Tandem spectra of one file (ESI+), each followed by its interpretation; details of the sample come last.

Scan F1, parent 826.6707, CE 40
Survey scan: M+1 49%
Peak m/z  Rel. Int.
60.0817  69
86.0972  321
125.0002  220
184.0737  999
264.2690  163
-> Level 3: PC O-40:3 | C48H92NO7P | [M+H]+. Eluted at 6.9 min.
Peak assignments: m/z 184.0737 C5H15NO4P+ | m/z 125.0002 C2H6O4P+ | m/z 86.0972 C5H12N+ | m/z 60.0817 C3H10N+

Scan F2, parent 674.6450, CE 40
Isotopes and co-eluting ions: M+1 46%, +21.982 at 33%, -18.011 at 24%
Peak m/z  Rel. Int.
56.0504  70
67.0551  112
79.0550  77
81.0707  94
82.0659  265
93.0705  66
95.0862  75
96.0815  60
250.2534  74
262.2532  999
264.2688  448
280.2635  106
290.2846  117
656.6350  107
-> Level 3: Cer 44:3;O2 | C44H83NO3 | [M+H]+. Eluted at 7.9 min.
Peak assignments: m/z 96.0815 C6H10N+ | m/z 95.0862 C7H11+ | m/z 93.0705 C7H9+ | m/z 82.0659 C5H8N+ | m/z 81.0707 C6H9+ | m/z 79.0550 C6H7+ | m/z 67.0551 C5H7+ | m/z 56.0504 C3H6N+

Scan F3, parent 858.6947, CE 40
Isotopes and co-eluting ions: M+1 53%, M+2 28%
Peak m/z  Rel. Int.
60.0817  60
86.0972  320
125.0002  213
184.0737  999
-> [M+H]+ of PC 41:1, C49H96NO8P (rule-based lipid annotation). Sum composition; the individual chains are not resolved. Eluted at 7.8 min.
Peak assignments: m/z 184.0737 C5H15NO4P+ | m/z 125.0002 C2H6O4P+ | m/z 86.0972 C5H12N+ | m/z 60.0817 C3H10N+

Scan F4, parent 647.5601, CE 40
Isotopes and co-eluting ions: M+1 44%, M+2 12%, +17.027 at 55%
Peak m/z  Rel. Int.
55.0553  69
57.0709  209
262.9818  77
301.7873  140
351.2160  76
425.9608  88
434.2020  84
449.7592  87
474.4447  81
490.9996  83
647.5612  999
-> Unknown. Eluted at 8.3 min.

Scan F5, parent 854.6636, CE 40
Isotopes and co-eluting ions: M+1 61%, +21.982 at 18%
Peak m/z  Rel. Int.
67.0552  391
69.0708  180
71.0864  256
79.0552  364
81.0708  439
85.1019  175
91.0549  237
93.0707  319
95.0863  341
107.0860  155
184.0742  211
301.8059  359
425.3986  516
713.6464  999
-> Composition C49H93NO8P+; not identified further. Likely class: Glycerophospholipids. Eluted at 8.2 min.
Peak assignments: m/z 713.6464 C47H85O4+ | m/z 184.0742 C5H15NO4P+ | m/z 107.0860 C8H11+ | m/z 95.0863 C7H11+ | m/z 93.0707 C7H9+ | m/z 91.0549 C7H7+ | m/z 85.1019 C6H13+ | m/z 81.0708 C6H9+ | m/z 79.0552 C6H7+ | m/z 71.0864 C5H11+ | m/z 69.0708 C5H9+ | m/z 67.0552 C5H7+

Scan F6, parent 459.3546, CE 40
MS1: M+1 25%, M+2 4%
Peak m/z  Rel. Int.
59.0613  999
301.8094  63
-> Unknown. Eluted at 8.6 min.

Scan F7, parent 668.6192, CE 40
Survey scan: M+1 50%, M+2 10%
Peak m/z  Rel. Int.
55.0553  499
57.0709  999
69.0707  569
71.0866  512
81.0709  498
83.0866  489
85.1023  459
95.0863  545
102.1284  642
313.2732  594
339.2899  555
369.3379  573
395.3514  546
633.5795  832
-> Composition C41H82NO5+; not identified further. Eluted at 8.3 min.
Peak assignments: m/z 369.3379 C23H45O3+ | m/z 95.0863 C7H11+ | m/z 85.1023 C6H13+ | m/z 83.0866 C6H11+ | m/z 81.0709 C6H9+ | m/z 71.0866 C5H11+ | m/z 69.0707 C5H9+ | m/z 57.0709 C4H9+ | m/z 55.0553 C4H7+

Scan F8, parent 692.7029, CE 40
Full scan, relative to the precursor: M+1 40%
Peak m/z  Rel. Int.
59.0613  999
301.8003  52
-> No confident match or formula. Eluted at 8.5 min.

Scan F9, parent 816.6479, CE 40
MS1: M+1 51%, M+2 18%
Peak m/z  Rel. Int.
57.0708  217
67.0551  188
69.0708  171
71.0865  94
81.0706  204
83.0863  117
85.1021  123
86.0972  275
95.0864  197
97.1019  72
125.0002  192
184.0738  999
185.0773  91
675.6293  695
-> Composition C46H91NO8P+; not identified further. Eluted at 8.1 min.
Peak assignments: m/z 184.0738 C5H15NO4P+ | m/z 125.0002 C2H6O4P+ | m/z 97.1019 C7H13+ | m/z 95.0864 C7H11+ | m/z 86.0972 C5H12N+ | m/z 85.1021 C6H13+ | m/z 83.0863 C6H11+ | m/z 81.0706 C6H9+ | m/z 71.0865 C5H11+ | m/z 69.0708 C5H9+ | m/z 67.0551 C5H7+ | m/z 57.0708 C4H9+

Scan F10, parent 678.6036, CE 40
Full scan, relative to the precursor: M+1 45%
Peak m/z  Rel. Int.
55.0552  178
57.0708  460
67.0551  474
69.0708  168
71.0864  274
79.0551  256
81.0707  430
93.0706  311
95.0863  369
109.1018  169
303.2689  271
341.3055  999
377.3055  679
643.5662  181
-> Level 3: DG 18:0_21:3 | C42H76O5 | [M+NH4]+. Eluted at 7.7 min.
Peak assignments: m/z 109.1018 C8H13+ | m/z 95.0863 C7H11+ | m/z 93.0706 C7H9+ | m/z 81.0707 C6H9+ | m/z 79.0551 C6H7+ | m/z 71.0864 C5H11+ | m/z 69.0708 C5H9+ | m/z 67.0551 C5H7+ | m/z 57.0708 C4H9+ | m/z 55.0552 C4H7+

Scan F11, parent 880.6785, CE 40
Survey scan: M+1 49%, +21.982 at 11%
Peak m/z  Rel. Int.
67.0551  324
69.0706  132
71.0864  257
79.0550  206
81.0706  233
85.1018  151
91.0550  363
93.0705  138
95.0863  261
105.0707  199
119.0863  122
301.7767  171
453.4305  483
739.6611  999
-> [M+H]+ of PE 46:4, C51H94NO8P (rule-based lipid annotation). Eluted at 8.4 min.
Peak assignments: m/z 119.0863 C9H11+ | m/z 105.0707 C8H9+ | m/z 95.0863 C7H11+ | m/z 93.0705 C7H9+ | m/z 91.0550 C7H7+ | m/z 85.1018 C6H13+ | m/z 81.0706 C6H9+ | m/z 79.0550 C6H7+ | m/z 71.0864 C5H11+ | m/z 69.0706 C5H9+ | m/z 67.0551 C5H7+

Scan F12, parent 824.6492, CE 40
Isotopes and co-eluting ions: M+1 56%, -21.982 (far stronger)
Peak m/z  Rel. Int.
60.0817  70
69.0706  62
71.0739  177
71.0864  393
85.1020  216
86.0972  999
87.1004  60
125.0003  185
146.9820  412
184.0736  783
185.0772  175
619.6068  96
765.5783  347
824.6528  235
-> Ion C48H91NO7P+, likely [M+H]+ of C48H90NO7P; structure open. Eluted at 7.4 min.
Peak assignments: m/z 824.6528 C48H91NO7P+ precursor | m/z 619.6068 C41H79O3+ | m/z 184.0736 C5H15NO4P+ | m/z 125.0003 C2H6O4P+ | m/z 86.0972 C5H12N+ | m/z 85.1020 C6H13+ | m/z 71.0864 C5H11+ | m/z 69.0706 C5H9+ | m/z 60.0817 C3H10N+

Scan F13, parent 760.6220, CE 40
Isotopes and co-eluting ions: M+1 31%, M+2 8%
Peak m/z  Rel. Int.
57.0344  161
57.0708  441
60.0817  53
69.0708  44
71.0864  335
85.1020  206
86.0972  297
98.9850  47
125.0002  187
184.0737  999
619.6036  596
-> Composition C43H87NO7P+; not identified further. Likely class: Glycerophospholipids. Eluted at 7.6 min.
Peak assignments: m/z 184.0737 C5H15NO4P+ | m/z 125.0002 C2H6O4P+ | m/z 98.9850 H4O4P+ | m/z 86.0972 C5H12N+ | m/z 85.1020 C6H13+ | m/z 71.0864 C5H11+ | m/z 69.0708 C5H9+ | m/z 60.0817 C3H10N+ | m/z 57.0708 C4H9+ | m/z 57.0344 C3H5O+

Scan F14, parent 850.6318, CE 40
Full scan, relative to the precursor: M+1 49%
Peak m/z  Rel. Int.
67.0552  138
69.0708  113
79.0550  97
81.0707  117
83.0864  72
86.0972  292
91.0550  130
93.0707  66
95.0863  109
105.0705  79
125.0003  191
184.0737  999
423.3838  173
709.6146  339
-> Composition C49H89NO8P+; not identified further. Eluted at 7.1 min.
Peak assignments: m/z 184.0737 C5H15NO4P+ | m/z 125.0003 C2H6O4P+ | m/z 105.0705 C8H9+ | m/z 95.0863 C7H11+ | m/z 93.0707 C7H9+ | m/z 91.0550 C7H7+ | m/z 86.0972 C5H12N+ | m/z 83.0864 C6H11+ | m/z 81.0707 C6H9+ | m/z 79.0550 C6H7+ | m/z 69.0708 C5H9+ | m/z 67.0552 C5H7+

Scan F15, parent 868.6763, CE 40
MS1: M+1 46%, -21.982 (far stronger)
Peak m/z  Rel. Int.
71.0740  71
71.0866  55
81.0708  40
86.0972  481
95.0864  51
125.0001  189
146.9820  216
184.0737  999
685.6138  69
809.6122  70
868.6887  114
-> Composition C48H96NNaO8P+; not identified further. Another ion of the same compound would help confirm this. Eluted at 8.2 min.
Peak assignments: m/z 868.6887 C48H96NNaO8P+ precursor | m/z 685.6138 C43H82NaO4+ | m/z 146.9820 C2H5NaO4P+ | m/z 95.0864 C7H11+ | m/z 86.0972 C5H12N+ | m/z 81.0708 C6H9+ | m/z 71.0866 C5H11+

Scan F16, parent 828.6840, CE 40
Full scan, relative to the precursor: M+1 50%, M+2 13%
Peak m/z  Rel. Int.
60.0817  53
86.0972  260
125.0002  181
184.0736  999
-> ether phosphatidylcholine; PC O-40:2; C48H94NO7P; [M+H]+. Eluted at 7.4 min.
Peak assignments: m/z 184.0736 C5H15NO4P+ | m/z 125.0002 C2H6O4P+ | m/z 86.0972 C5H12N+ | m/z 60.0817 C3H10N+

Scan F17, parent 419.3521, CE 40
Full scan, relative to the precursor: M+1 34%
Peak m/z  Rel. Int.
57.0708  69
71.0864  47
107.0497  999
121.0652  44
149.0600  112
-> Composition C27H47O3+; not identified further. Eluted at 6.9 min.
Peak assignments: m/z 149.0600 C9H9O2+ | m/z 121.0652 C8H9O+ | m/z 107.0497 C7H7O+ | m/z 71.0864 C5H11+ | m/z 57.0708 C4H9+

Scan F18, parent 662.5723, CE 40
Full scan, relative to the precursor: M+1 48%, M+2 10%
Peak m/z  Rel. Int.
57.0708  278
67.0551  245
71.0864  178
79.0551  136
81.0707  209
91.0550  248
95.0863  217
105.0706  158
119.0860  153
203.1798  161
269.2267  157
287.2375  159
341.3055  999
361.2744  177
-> [M+NH4]+ of DG 18:0_20:4, C41H72O5 (rule-based lipid annotation). Eluted at 7.0 min.
Peak assignments: m/z 203.1798 C15H23+ | m/z 119.0860 C9H11+ | m/z 105.0706 C8H9+ | m/z 95.0863 C7H11+ | m/z 91.0550 C7H7+ | m/z 81.0707 C6H9+ | m/z 79.0551 C6H7+ | m/z 71.0864 C5H11+ | m/z 67.0551 C5H7+ | m/z 57.0708 C4H9+

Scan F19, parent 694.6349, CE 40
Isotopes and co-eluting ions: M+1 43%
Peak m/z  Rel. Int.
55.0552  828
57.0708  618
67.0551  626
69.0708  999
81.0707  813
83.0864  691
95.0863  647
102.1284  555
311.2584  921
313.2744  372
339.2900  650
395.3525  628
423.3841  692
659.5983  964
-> Composition C43H84NO5+; not identified further. Likely class: Glycerolipids. Eluted at 8.4 min.
Peak assignments: m/z 95.0863 C7H11+ | m/z 83.0864 C6H11+ | m/z 81.0707 C6H9+ | m/z 69.0708 C5H9+ | m/z 67.0551 C5H7+ | m/z 57.0708 C4H9+ | m/z 55.0552 C4H7+

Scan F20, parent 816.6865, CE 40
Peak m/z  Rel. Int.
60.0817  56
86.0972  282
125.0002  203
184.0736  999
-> Lipid PC O-39:1 (C47H94NO7P, [M+H]+); chains and positions are not fixed. Eluted at 6.9 min.
Peak assignments: m/z 184.0736 C5H15NO4P+ | m/z 125.0002 C2H6O4P+ | m/z 86.0972 C5H12N+ | m/z 60.0817 C3H10N+

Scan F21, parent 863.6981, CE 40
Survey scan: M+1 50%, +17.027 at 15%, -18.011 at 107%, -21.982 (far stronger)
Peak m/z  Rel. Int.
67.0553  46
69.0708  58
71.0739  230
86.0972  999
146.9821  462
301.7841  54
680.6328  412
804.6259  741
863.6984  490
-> Ion C49H97N2NaO6P+, likely [M+Na]+ of C49H97N2O6P; structure open. Likely class: Sphingolipids. Eluted at 7.5 min.
Peak assignments: m/z 863.6984 C49H97N2NaO6P+ precursor | m/z 146.9821 C2H5NaO4P+ | m/z 86.0972 C5H12N+ | m/z 69.0708 C5H9+ | m/z 67.0553 C5H7+

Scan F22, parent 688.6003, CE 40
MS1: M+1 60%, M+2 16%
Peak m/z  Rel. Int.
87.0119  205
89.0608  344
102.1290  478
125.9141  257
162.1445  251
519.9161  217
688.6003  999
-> Unassigned. Eluted at 8.5 min.

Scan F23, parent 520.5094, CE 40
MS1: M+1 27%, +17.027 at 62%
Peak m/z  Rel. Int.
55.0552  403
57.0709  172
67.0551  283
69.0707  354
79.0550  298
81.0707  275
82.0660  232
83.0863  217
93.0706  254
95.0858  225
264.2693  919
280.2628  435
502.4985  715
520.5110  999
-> Composition C34H66NO2+; not identified further. Eluted at 7.2 min.
Peak assignments: m/z 520.5110 C34H66NO2+ precursor | m/z 264.2693 C18H34N+ | m/z 95.0858 C7H11+ | m/z 93.0706 C7H9+ | m/z 83.0863 C6H11+ | m/z 82.0660 C5H8N+ | m/z 81.0707 C6H9+ | m/z 79.0550 C6H7+ | m/z 69.0707 C5H9+ | m/z 67.0551 C5H7+ | m/z 57.0709 C4H9+ | m/z 55.0552 C4H7+

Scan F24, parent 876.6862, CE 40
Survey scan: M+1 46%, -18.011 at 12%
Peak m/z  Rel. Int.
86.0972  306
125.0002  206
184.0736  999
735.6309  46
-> Level 3: PC O-44:6 | C52H94NO7P | [M+H]+. Eluted at 7.2 min.
Peak assignments: m/z 184.0736 C5H15NO4P+ | m/z 125.0002 C2H6O4P+ | m/z 86.0972 C5H12N+

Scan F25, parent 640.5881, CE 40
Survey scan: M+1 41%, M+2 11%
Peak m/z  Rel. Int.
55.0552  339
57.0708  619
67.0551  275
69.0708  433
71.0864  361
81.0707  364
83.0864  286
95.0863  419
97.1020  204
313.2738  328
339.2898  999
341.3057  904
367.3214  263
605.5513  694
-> diacylglycerol; DG 18:0_18:1; C39H74O5; [M+NH4]+. Eluted at 7.7 min.
Peak assignments: m/z 97.1020 C7H13+ | m/z 95.0863 C7H11+ | m/z 83.0864 C6H11+ | m/z 81.0707 C6H9+ | m/z 71.0864 C5H11+ | m/z 69.0708 C5H9+ | m/z 67.0551 C5H7+ | m/z 57.0708 C4H9+ | m/z 55.0552 C4H7+

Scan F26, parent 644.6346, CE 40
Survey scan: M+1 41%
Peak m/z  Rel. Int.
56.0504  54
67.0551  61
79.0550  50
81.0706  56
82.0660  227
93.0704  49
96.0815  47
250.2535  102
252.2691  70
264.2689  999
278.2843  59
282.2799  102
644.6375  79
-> Lipid: Cer 18:1;O2/25:1 (C43H83NO3, [M+H-H2O]+). Eluted at 8.1 min.
Peak assignments: m/z 644.6375 C43H82NO2+ precursor | m/z 282.2799 C18H36NO+ | m/z 96.0815 C6H10N+ | m/z 93.0704 C7H9+ | m/z 82.0660 C5H8N+ | m/z 81.0706 C6H9+ | m/z 79.0550 C6H7+ | m/z 67.0551 C5H7+ | m/z 56.0504 C3H6N+

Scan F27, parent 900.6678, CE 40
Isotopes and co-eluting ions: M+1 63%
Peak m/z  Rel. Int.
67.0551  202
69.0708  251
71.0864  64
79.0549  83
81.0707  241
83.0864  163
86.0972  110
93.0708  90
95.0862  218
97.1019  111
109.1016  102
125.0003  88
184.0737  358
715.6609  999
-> [M+H]+ of PS 44:2, C50H94NO10P (rule-based lipid annotation). Only the total of carbons and double bonds is known. Eluted at 7.5 min.
Peak assignments: m/z 109.1016 C8H13+ | m/z 97.1019 C7H13+ | m/z 95.0862 C7H11+ | m/z 93.0708 C7H9+ | m/z 83.0864 C6H11+ | m/z 81.0707 C6H9+ | m/z 79.0549 C6H7+ | m/z 71.0864 C5H11+ | m/z 69.0708 C5H9+ | m/z 67.0551 C5H7+

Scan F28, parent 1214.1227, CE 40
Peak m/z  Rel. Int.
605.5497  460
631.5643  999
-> Not annotated. Eluted at 8.2 min.

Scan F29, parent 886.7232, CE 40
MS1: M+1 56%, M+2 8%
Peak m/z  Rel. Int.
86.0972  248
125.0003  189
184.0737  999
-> [M+H]+ of PC 43:1, C51H100NO8P (rule-based lipid annotation). Sum composition; the individual chains are not resolved. Eluted at 8.5 min.
Peak assignments: m/z 184.0737 C5H15NO4P+ | m/z 125.0003 C2H6O4P+ | m/z 86.0972 C5H12N+

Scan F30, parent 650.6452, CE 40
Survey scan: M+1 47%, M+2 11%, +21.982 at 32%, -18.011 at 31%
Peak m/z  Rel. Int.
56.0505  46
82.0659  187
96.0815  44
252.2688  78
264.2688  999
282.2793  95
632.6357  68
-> Fragments are those of a ceramide. Mass fits Cer 18:1;O2/24:0, C42H83NO3, as [M+H]+. Eluted at 8.5 min.
Peak assignments: m/z 96.0815 C6H10N+ | m/z 82.0659 C5H8N+ | m/z 56.0505 C3H6N+

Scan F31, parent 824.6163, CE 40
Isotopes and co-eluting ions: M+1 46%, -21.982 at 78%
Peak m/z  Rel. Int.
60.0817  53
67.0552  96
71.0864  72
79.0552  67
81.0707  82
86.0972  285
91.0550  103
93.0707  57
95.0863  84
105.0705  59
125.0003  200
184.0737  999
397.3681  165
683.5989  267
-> Composition C47H87NO8P+; not identified further. Eluted at 7.2 min.
Peak assignments: m/z 184.0737 C5H15NO4P+ | m/z 125.0003 C2H6O4P+ | m/z 105.0705 C8H9+ | m/z 95.0863 C7H11+ | m/z 93.0707 C7H9+ | m/z 91.0550 C7H7+ | m/z 86.0972 C5H12N+ | m/z 81.0707 C6H9+ | m/z 79.0552 C6H7+ | m/z 71.0864 C5H11+ | m/z 67.0552 C5H7+ | m/z 60.0817 C3H10N+

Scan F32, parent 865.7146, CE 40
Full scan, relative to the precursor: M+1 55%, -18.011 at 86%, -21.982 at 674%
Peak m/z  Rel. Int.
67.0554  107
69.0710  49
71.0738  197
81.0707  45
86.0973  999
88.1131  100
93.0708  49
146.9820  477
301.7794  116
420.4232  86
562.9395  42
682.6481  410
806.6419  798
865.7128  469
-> Lipid SM 44:1;O2 (C49H99N2O6P, [M+Na]+); chains and positions are not fixed. Another ion of the same compound would help confirm this. Eluted at 8.2 min.
Peak assignments: m/z 865.7128 C49H99N2NaO6P+ precursor | m/z 420.4232 C28H54NO+ | m/z 93.0708 C7H9+ | m/z 88.1131 C5H14N+ | m/z 86.0973 C5H12N+ | m/z 81.0707 C6H9+ | m/z 69.0710 C5H9+ | m/z 67.0554 C5H7+

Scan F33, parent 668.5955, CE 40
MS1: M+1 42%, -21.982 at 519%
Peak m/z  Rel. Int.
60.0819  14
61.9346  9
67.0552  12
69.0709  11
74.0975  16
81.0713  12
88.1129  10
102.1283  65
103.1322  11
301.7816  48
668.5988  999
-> Lipid Cer 42:3;O2 (C42H79NO3, [M+Na]+); chains and positions are not fixed. Another ion of the same compound would help confirm this. Eluted at 7.2 min.
Peak assignments: m/z 668.5988 C42H79NNaO3+ precursor | m/z 102.1283 C6H16N+ | m/z 88.1129 C5H14N+ | m/z 81.0713 C6H9+ | m/z 74.0975 C4H12N+ | m/z 69.0709 C5H9+ | m/z 67.0552 C5H7+ | m/z 60.0819 C3H10N+

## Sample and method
Organism or sample type: Homo sapiens
Acquired on: Thermo Q Exactive HF hybrid Orbitrap
Strain: A549
Treatment: mock infection (DMEM only)
Material: A549 cells
Time: 4 days
Title: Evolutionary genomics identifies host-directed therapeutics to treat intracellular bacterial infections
